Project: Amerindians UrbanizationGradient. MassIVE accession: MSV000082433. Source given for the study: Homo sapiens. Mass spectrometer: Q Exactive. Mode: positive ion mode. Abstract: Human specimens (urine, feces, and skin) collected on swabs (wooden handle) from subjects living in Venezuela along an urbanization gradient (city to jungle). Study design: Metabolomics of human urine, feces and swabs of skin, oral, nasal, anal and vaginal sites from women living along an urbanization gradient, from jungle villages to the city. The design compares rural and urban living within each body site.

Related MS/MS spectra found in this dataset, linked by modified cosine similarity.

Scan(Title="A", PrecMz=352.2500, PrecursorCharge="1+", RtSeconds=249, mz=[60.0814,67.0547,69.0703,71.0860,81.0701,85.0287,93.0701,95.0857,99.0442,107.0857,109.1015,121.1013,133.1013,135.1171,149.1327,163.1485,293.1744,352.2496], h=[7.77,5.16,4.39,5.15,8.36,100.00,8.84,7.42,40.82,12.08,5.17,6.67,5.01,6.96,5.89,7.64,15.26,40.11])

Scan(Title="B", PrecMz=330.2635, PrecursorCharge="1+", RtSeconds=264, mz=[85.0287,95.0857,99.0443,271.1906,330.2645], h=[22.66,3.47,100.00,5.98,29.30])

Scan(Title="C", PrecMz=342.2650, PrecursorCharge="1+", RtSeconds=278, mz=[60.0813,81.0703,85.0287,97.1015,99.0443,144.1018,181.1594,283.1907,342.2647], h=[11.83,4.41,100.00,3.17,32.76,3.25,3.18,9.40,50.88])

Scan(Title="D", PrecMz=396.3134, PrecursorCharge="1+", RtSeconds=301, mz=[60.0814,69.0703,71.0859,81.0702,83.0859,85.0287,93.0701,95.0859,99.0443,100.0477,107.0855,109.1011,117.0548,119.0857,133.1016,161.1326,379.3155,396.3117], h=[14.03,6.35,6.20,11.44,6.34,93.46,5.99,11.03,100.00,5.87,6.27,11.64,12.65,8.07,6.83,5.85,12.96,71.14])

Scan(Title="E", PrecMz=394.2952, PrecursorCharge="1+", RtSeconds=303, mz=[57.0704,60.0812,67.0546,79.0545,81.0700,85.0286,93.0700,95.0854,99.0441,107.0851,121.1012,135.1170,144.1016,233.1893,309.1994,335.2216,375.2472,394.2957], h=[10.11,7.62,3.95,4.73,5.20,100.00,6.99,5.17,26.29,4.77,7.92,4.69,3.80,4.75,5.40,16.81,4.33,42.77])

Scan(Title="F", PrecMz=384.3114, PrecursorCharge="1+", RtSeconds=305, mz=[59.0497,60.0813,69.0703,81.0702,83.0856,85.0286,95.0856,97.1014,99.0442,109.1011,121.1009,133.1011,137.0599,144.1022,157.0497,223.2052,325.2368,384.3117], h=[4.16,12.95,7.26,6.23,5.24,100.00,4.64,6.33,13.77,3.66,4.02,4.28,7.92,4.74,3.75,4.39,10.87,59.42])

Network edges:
C to F: +42.0464, +C3H6
C to E: +52.0302, +C4H4
C to D: +54.0483, +C4H6
B to C: +12.0016, +C
A to E: +42.0452, +C3H6

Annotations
C: Fragments are those of a acylcarnitine. Mass fits CAR 12:1, C19H35NO4, as [M+H]+.
F: Fragments are those of a acylcarnitine. Mass fits CAR 15:1, C22H41NO4, as [M+H]+.
E: [M+H]+ of CAR 16:3, C23H39NO4 (rule-based lipid annotation).
D: Fragments are those of a acylcarnitine. Mass fits CAR 16:2, C23H41NO4, as [M+H]+.
B: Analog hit: CAR 10:0 | [M+H]+ | delta +14.0157 | +CH2. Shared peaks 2, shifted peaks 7. Likely C18H35NO4, observed as [M+H]+. The formula is firmer than the structure.
A: Fragments are those of a acylcarnitine. Mass fits CAR 13:3, C20H33NO4, as [M+H]+.
